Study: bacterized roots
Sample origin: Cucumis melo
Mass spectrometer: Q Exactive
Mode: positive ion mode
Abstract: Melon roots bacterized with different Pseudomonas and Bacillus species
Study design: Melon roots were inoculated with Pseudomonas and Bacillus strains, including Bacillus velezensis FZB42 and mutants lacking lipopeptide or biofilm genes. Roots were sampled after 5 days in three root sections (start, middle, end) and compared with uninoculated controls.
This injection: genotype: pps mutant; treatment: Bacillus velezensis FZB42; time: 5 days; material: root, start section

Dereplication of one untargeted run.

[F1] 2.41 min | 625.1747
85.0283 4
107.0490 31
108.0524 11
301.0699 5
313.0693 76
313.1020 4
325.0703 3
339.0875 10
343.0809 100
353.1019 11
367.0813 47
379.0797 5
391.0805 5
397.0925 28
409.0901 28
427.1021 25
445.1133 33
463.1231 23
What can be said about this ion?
Composition C28H33O16+; not identified further. Class: Flavonoids.
Peak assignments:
  107.0490 C7H7O+
  301.0699 C16H13O6+
  313.0693 C17H13O6+
  313.1020 C25H13+
  339.0875 C19H15O6+
  343.0809 C18H15O7+
  353.1019 C20H17O6+
  367.0813 C20H15O7+
  397.0925 C21H17O8+
  427.1021 C22H19O9+ loss of C6H14O7
  445.1133 C22H21O10+ loss of C6H12O6
  463.1231 C22H23O11+ loss of C6H10O5

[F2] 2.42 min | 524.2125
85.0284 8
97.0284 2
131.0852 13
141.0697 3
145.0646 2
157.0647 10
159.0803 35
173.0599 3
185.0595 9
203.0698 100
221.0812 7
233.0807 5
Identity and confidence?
Ion C25H34NO11+, likely [M+NH4]+ of C25H30O11; structure open.
Peak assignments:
  85.0284 C4H5O2+
  131.0852 C10H11+
  157.0647 C11H9O+
  159.0803 C11H11O+
  185.0595 C12H9O2+
  203.0698 C12H11O3+
  221.0812 C12H13O4+
  233.0807 C13H13O4+

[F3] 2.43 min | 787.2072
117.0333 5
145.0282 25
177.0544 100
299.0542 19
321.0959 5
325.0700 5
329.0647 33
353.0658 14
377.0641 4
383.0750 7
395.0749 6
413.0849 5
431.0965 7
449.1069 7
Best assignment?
[M+H]+ of C37H38O19: COc1cc(C=CC(=O)OCC2OC(OC3C(c4c(O)cc5oc(-c6ccc(O)c(O)c6)cc(=O)c5c4O)OC(CO)C(O)C3O)C(O)C(O)C2O)ccc1O, or an isomer much like it. Class: Flavonoids.
Peak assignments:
  117.0333 C8H5O+
  145.0282 C9H5O2+
  177.0544 C10H9O3+
  299.0542 C16H11O6+
  321.0959 C16H17O7+
  325.0700 C18H13O6+
  329.0647 C17H13O7+
  353.0658 C19H13O7+
  383.0750 C20H15O8+
  395.0749 C21H15O8+
  413.0849 C21H17O9+
  431.0965 C21H19O10+
  449.1069 C21H21O11+
Chance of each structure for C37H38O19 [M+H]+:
  COc1cc(C=CC(=O)OCC2OC(OC3C(c4c(O)cc5oc(-c6ccc(O)c(O)c6)cc(=O)c5c4O)OC(CO)C(O)C3O)C(O)C(O)C2O)ccc1O 19%
  7-O-(6-feruoylglucosyl)isoorientin, COc1cc(C=CC(=O)OCC2OC(Oc3cc4oc(-c5ccc(O)c(O)c5)cc(=O)c4c(O)c3C3OC(CO)C(O)C(O)C3O)C(O)C(O)C2O)ccc1O 8%
  none of these 73%

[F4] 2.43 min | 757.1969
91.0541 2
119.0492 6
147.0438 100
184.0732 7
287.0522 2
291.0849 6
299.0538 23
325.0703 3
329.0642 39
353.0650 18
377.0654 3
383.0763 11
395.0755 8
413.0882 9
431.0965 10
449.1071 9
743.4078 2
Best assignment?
[M+H]+ of C36H36O18: Isoorientin 2''-[p-coumaroyl-(->6)-glucoside], O=C(C=Cc1ccc(O)cc1)OCC1OC(OC2C(c3c(O)cc4oc(-c5ccc(O)c(O)c5)cc(=O)c4c3O)OC(CO)C(O)C2O)C(O)C(O)C1O, or an isomer much like it. Class: Flavonoids.
Peak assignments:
  119.0492 C8H7O+
  147.0438 C9H7O2+
  291.0849 C15H15O6+
  299.0538 C16H11O6+
  329.0642 C17H13O7+
  353.0650 C19H13O7+
  383.0763 C20H15O8+
  395.0755 C21H15O8+
  431.0965 C21H19O10+
  449.1071 C21H21O11+
Chance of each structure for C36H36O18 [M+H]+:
  Isoorientin 2''-[p-coumaroyl-(->6)-glucoside], O=C(C=Cc1ccc(O)cc1)OCC1OC(OC2C(c3c(O)cc4oc(-c5ccc(O)c(O)c5)cc(=O)c4c3O)OC(CO)C(O)C2O)C(O)C(O)C1O 10%
  O=C(C=Cc1ccc(O)cc1)OCC1OC(Oc2cc3oc(-c4ccc(O)c(O)c4)cc(=O)c3c(O)c2C2OC(CO)C(O)C(O)C2O)C(O)C(O)C1O (in silico) 7%
  none of these 83%

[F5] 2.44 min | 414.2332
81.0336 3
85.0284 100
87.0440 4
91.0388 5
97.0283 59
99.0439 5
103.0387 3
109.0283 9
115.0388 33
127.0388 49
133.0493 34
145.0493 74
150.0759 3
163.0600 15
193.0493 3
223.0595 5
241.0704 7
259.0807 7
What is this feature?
Ion C17H36NO10+, likely [M+NH4]+ of C17H32O10; structure open. Class: Fatty Acyls.
Peak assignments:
  85.0284 C4H5O2+
  87.0440 C4H7O2+
  91.0388 C3H7O3+
  97.0283 C5H5O2+
  99.0439 C5H7O2+
  109.0283 C6H5O2+
  115.0388 C5H7O3+
  127.0388 C6H7O3+
  133.0493 C5H9O4+
  145.0493 C6H9O4+
  163.0600 C6H11O5+
  223.0595 C11H11O5+ loss of C6H25NO5
Chance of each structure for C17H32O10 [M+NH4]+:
  hexyl 6-O-pentopyranosylhexopyranoside, CCCCCCOC1OC(COC2OCC(O)C(O)C2O)C(O)C(O)C1O 42%
  1-Hexanol arabinosylglucoside, CCCCCCOC1OC(COC2OC(CO)C(O)C2O)C(O)C(O)C1O 9%
  none of these 49%

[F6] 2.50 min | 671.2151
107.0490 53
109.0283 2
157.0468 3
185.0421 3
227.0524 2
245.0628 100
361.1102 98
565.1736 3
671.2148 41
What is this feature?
Ion C28H40NaO17+, likely [M+Na]+ of C28H40O17; structure open.
Peak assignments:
  107.0490 C7H7O+
  245.0628 C8H14NaO7+
  361.1102 C13H22NaO10+
  671.2148 C28H40NaO17+ precursor

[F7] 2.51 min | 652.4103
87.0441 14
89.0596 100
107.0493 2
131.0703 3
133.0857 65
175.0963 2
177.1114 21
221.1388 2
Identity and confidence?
Formula C28H58O15, ion [M+NH4]+. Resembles HO-PEG14-OH (OCCOCCOCCOCCOCCOCCOCCOCCOCCOCCOCCOCCOCCOCCO) but not peak for peak; possibly an isomer.
Peak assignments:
  87.0441 C4H7O2+
  89.0596 C4H9O2+
  131.0703 C6H11O3+
  133.0857 C6H13O3+
  175.0963 C8H15O4+
  177.1114 C8H17O4+
  221.1388 C10H21O5+

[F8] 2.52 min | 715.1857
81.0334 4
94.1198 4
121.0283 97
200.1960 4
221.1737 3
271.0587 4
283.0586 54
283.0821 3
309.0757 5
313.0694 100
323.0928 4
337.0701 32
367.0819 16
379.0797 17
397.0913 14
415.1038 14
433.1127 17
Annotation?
Ion C34H35O17+, likely [M+H]+ of C34H34O17; structure open. Class: Flavonoids.
Peak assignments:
  121.0283 C7H5O2+
  271.0587 C15H11O5+
  283.0586 C16H11O5+
  309.0757 C18H13O5+
  313.0694 C17H13O6+
  337.0701 C19H13O6+
  367.0819 C20H15O7+
  379.0797 C21H15O7+
  397.0913 C21H17O8+
  415.1038 C21H19O9+
  433.1127 C21H21O10+
Chance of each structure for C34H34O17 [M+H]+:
  O=C(OCC1OC(OC2C(c3c(O)cc4oc(-c5ccc(O)cc5)cc(=O)c4c3O)OC(CO)C(O)C2O)C(O)C(O)C1O)c1ccc(O)cc1 (in silico) 15%
  O=C(OCC1OC(Oc2cc3oc(-c4ccc(O)cc4)cc(=O)c3c(O)c2C2OC(CO)C(O)C(O)C2O)C(O)C(O)C1O)c1ccc(O)cc1 (in silico) 6%
  none of these 79%

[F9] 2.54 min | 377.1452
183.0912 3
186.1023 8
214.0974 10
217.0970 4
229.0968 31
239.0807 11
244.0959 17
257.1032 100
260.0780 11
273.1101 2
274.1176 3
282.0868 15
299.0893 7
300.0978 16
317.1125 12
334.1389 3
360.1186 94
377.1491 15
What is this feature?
Composition C17H21N4O6+; not identified further. Class: Pteridines and derivatives.
Peak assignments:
  186.1023 C11H12N3+ loss of C6H9NO6
  214.0974 C12H12N3O+ loss of C5H9NO5
  229.0968 C13H13N2O2+ loss of C4H8N2O4
  239.0807 C14H11N2O2+ loss of C3H10N2O4
  244.0959 C14H14NO3+ loss of C3H7N3O3
  257.1032 C13H13N4O2+ loss of C4H8O4
  260.0780 C13H12N2O4+•
  282.0868 C15H12N3O3+ loss of C2H9NO3
  300.0978 C15H14N3O4+ loss of C2H7NO2
  317.1125 C16H17N2O5+ loss of CH4N2O
  360.1186 C17H18N3O6+ loss of NH3
  377.1491 C17H21N4O6+ precursor

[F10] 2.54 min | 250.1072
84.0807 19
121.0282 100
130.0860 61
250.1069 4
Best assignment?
Ion C13H16NO4+, likely [M+H]+ of C13H15NO4; structure open.
Peak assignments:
  84.0807 C5H10N+ loss of C8H6O4
  121.0282 C7H5O2+ loss of C6H11NO2
  130.0860 C6H12NO2+ loss of C7H4O2
  250.1069 C13H16NO4+ precursor
Chance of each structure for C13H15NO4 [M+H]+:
  1-(4-hydroxybenzoyl)piperidine-2-carboxylic acid, O=C(O)C1CCCCN1C(=O)c1ccc(O)cc1 12%
  1-(4-hydroxybenzoyl)-2-methylpyrrolidine-2-carboxylic acid, CC1(C(=O)O)CCCN1C(=O)c1ccc(O)cc1 5%
  none of these 83%

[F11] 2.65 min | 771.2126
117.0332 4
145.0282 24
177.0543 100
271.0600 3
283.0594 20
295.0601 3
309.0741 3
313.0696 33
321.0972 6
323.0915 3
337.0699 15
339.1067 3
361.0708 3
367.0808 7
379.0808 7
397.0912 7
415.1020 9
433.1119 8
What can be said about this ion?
Composition C37H39O18+; not identified further. Class: Flavonoids.
Peak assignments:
  145.0282 C9H5O2+
  177.0543 C10H9O3+
  283.0594 C16H11O5+
  313.0696 C17H13O6+
  321.0972 C16H17O7+
  337.0699 C19H13O6+
  367.0808 C20H15O7+
  379.0808 C21H15O7+
  397.0912 C21H17O8+
  415.1020 C21H19O9+
  433.1119 C21H21O10+

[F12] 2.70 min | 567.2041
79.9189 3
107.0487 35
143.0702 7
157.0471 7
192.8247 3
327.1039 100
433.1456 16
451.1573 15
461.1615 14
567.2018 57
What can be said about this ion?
Ion C25H36NaO13+, likely [M+Na]+ of C25H36O13; structure open.
Peak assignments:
  107.0487 C7H7O+
  143.0702 C7H11O3+
  157.0471 C5H10NaO4+
  327.1039 C13H20NaO8+
  433.1456 C20H26NaO9+ loss of C5H10O4
  461.1615 C18H30NaO12+ loss of C7H6O
  567.2018 C25H36NaO13+ precursor

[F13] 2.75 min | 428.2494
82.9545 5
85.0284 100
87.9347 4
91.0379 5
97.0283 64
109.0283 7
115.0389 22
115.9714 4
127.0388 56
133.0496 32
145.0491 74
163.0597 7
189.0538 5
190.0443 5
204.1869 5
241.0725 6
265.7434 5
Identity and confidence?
Ion C18H38NO10+, likely [M+NH4]+ of C18H34O10; structure open. Class: Fatty Acyls.
Peak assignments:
  85.0284 C4H5O2+
  91.0379 C3H7O3+
  97.0283 C5H5O2+
  109.0283 C6H5O2+
  115.0389 C5H7O3+
  127.0388 C6H7O3+
  133.0496 C5H9O4+
  145.0491 C6H9O4+
  163.0597 C6H11O5+
  189.0538 C11H9O3+

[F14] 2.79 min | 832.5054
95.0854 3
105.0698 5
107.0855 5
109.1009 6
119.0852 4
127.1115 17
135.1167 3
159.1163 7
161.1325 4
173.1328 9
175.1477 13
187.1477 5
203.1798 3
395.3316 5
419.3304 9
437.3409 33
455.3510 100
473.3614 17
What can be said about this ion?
Ion C42H74NO15+, likely [M+NH4]+ of C42H70O15; structure open. Class: Steroids and steroid derivatives.
Peak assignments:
  105.0698 C8H9+
  107.0855 C8H11+
  109.1009 C8H13+
  119.0852 C9H11+
  127.1115 C8H15O+
  159.1163 C12H15+
  161.1325 C12H17+
  173.1328 C13H17+
  175.1477 C13H19+
  187.1477 C14H19+
  395.3316 C28H43O+
  419.3304 C30H43O+
  437.3409 C30H45O2+
  455.3510 C30H47O3+
  473.3614 C30H49O4+

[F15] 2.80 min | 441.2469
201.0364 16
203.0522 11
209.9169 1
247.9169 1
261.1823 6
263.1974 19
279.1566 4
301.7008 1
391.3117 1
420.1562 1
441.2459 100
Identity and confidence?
Ion C21H38NaO8+, likely [M+Na]+ of C21H38O8; structure open.
Peak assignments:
  201.0364 C6H10NaO6+
  203.0522 C6H12NaO6+
  261.1823 C15H26NaO2+ loss of C6H12O6
  263.1974 C15H28NaO2+ loss of C6H10O6
  279.1566 C14H24NaO4+ loss of C7H14O4
  441.2459 C21H38NaO8+ precursor

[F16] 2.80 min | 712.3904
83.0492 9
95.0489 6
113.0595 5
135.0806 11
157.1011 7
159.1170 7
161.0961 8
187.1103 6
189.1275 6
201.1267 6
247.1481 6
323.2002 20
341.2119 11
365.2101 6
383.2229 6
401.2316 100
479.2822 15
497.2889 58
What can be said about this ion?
Ion C36H58NO13+, likely [M+NH4]+ of C36H54O13; structure open. Class: Steroids and steroid derivatives.
Peak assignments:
  83.0492 C5H7O+
  95.0489 C6H7O+
  113.0595 C6H9O2+
  135.0806 C9H11O+
  157.1011 C12H13+
  159.1170 C12H15+
  161.0961 C11H13O+
  189.1275 C13H17O+
  201.1267 C14H17O+
  247.1481 C19H19+
  323.2002 C22H27O2+
  341.2119 C22H29O3+
  365.2101 C24H29O3+
  383.2229 C24H31O4+
  401.2316 C24H33O5+
  479.2822 C23H43O10+

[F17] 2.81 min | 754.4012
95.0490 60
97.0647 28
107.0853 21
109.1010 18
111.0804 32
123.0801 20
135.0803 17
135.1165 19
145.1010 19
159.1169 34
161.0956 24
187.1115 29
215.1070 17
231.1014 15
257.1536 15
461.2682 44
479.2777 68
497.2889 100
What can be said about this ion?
Tentative composition C38H60NO14+.
Peak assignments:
  95.0490 C6H7O+
  97.0647 C6H9O+
  107.0853 C8H11+
  109.1010 C8H13+
  111.0804 C7H11O+
  123.0801 C8H11O+
  135.0803 C9H11O+
  135.1165 C10H15+
  145.1010 C11H13+
  159.1169 C12H15+
  161.0956 C11H13O+
  187.1115 C13H15O+
  215.1070 C14H15O2+
  231.1014 C14H15O3+
  257.1536 C17H21O2+
  497.2889 C30H41O6+

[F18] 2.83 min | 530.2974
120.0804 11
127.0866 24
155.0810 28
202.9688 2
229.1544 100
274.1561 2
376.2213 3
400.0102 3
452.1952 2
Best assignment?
Ion C27H40N5O6+, likely [M+H]+ of C27H39N5O6; structure open. Class: Polypeptides.
Peak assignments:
  120.0804 C8H10N+
  127.0866 C6H11N2O+
  155.0810 C7H11N2O2+
  229.1544 C11H21N2O3+
Chance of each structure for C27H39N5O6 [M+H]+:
  CCC(C)C(NC(=O)C1CCCN1C(=O)C(Cc1ccccc1)NC(=O)C1CCCN1C(=O)CN)C(=O)O 49%
  CC(C)CC(NC(=O)C1CCCN1C(=O)C(Cc1ccccc1)NC(=O)C1CCCN1C(=O)CN)C(=O)O 21%
  none of these 30%

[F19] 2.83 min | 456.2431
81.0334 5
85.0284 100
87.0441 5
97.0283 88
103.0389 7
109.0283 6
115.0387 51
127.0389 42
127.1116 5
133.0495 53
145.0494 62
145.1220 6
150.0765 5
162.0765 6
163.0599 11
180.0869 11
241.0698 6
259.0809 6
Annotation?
Ion C19H38NO11+, likely [M+NH4]+ of C19H34O11; structure open.
Peak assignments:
  81.0334 C5H5O+
  85.0284 C4H5O2+
  87.0441 C4H7O2+
  97.0283 C5H5O2+
  103.0389 C4H7O3+
  109.0283 C6H5O2+
  115.0387 C5H7O3+
  127.0389 C6H7O3+
  127.1116 C8H15O+
  133.0495 C5H9O4+
  145.0494 C6H9O4+
  145.1220 C8H17O2+
  150.0765 C5H12NO4+
  162.0765 C6H12NO4+
  163.0599 C6H11O5+
  180.0869 C6H14NO5+
  241.0698 C11H13O6+

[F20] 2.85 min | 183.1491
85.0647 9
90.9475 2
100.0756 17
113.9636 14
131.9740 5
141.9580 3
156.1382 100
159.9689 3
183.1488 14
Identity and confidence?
Ion C10H19N2O+, likely [M+H]+ of C10H18N2O; structure open.
Peak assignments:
  85.0647 C5H9O+ loss of C5H10N2
  100.0756 C5H10NO+ loss of C5H9N
  156.1382 C9H18NO+ loss of HCN
  183.1488 C10H19N2O+ precursor

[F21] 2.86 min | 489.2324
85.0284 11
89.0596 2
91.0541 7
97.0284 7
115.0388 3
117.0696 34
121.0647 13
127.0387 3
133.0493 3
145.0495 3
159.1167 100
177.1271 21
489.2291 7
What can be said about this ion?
Composition C23H37O11+; not identified further.
Peak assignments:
  85.0284 C4H5O2+
  91.0541 C7H7+
  97.0284 C5H5O2+
  117.0696 C9H9+
  121.0647 C8H9O+
  159.1167 C12H15+
  177.1271 C12H17O+
  489.2291 C23H37O11+ precursor

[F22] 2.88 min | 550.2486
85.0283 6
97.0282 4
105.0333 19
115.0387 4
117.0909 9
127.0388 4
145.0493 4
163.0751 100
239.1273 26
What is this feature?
Ion C24H40NO13+, likely [M+NH4]+ of C24H36O13; structure open.
Peak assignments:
  85.0283 C4H5O2+
  97.0282 C5H5O2+
  105.0333 C7H5O+
  115.0387 C5H7O3+
  117.0909 C6H13O2+
  145.0493 C6H9O4+
  163.0751 C10H11O2+
  239.1273 C13H19O4+

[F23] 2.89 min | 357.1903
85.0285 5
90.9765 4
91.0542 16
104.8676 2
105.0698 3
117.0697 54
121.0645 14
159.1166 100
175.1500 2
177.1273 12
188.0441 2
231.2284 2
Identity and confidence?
Ion C18H29O7+, likely [M+H]+ of C18H28O7; structure open.
Peak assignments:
  85.0285 C4H5O2+
  91.0542 C7H7+
  117.0697 C9H9+
  121.0645 C8H9O+
  159.1166 C12H15+ loss of C6H14O7
  177.1273 C12H17O+ loss of C6H12O6

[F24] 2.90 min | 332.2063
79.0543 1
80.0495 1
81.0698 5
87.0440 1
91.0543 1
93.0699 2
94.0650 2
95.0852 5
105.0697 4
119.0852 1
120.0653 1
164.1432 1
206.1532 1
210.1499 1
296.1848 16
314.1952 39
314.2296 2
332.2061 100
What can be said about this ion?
Composition C16H30NO6+; not identified further.
Peak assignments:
  81.0698 C6H9+
  93.0699 C7H9+
  94.0650 C6H8N+
  95.0852 C7H11+
  105.0697 C8H9+
  296.1848 C16H26NO4+ loss of 2 H2O
  314.1952 C16H28NO5+ loss of H2O
  332.2061 C16H30NO6+ precursor

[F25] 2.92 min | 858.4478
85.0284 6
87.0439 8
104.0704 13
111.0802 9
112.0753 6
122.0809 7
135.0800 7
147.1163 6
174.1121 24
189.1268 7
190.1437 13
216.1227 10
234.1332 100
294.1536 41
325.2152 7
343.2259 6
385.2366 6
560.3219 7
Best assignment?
Composition C42H68NO17+; not identified further. Class: Steroids and steroid derivatives.
Peak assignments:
  85.0284 C4H5O2+
  87.0439 C4H7O2+
  104.0704 C4H10NO2+
  111.0802 C7H11O+
  112.0753 C6H10NO+
  122.0809 C4H12NO3+
  135.0800 C9H11O+
  147.1163 C11H15+
  174.1121 C8H16NO3+
  189.1268 C13H17O+
  190.1437 C9H20NO3+
  216.1227 C10H18NO4+
  234.1332 C10H20NO5+
  294.1536 C12H24NO7+
  325.2152 C22H29O2+
  343.2259 C22H31O3+
  385.2366 C24H33O4+
  560.3219 C31H46NO8+

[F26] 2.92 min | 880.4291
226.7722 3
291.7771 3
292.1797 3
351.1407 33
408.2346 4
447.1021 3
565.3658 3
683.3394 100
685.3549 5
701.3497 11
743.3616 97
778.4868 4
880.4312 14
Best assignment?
Composition C42H67NNaO17+; not identified further. Another ion of the same compound would help confirm this.
Peak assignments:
  351.1407 C16H24NaO7+
  683.3394 C36H52NaO11+ loss of C6H15NO6
  685.3549 C36H54NaO11+ loss of C6H13NO6
  701.3497 C36H54NaO12+ loss of C6H13NO5
  880.4312 C42H67NNaO17+ precursor

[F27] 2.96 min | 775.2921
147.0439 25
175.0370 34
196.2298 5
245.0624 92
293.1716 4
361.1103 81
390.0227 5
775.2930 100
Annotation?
Unknown.

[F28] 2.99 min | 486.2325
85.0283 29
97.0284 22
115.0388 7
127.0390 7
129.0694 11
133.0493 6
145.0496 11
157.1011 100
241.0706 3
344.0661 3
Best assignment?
Ion C23H36NO10+, likely [M+NH4]+ of C23H32O10; structure open. Class: Fatty Acyls.
Peak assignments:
  85.0283 C4H5O2+
  97.0284 C5H5O2+
  115.0388 C5H7O3+
  127.0390 C6H7O3+
  129.0694 C10H9+
  133.0493 C5H9O4+
  145.0496 C6H9O4+
  157.1011 C12H13+

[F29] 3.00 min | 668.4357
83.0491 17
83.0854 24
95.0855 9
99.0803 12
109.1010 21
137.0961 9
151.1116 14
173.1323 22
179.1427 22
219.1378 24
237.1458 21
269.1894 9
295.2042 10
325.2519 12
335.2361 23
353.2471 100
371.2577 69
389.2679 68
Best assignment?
Ion C36H62NO10+, likely [M+NH4]+ of C36H58O10; structure open. Class: Steroids and steroid derivatives.
Peak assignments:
  83.0491 C5H7O+
  83.0854 C6H11+
  95.0855 C7H11+
  99.0803 C6H11O+
  109.1010 C8H13+
  137.0961 C9H13O+
  151.1116 C10H15O+
  173.1323 C13H17+
  179.1427 C12H19O+
  219.1378 C14H19O2+
  269.1894 C19H25O+
  295.2042 C21H27O+
  325.2519 C23H33O+
  335.2361 C24H31O+
  353.2471 C24H33O2+
  371.2577 C24H35O3+
  389.2679 C24H37O4+
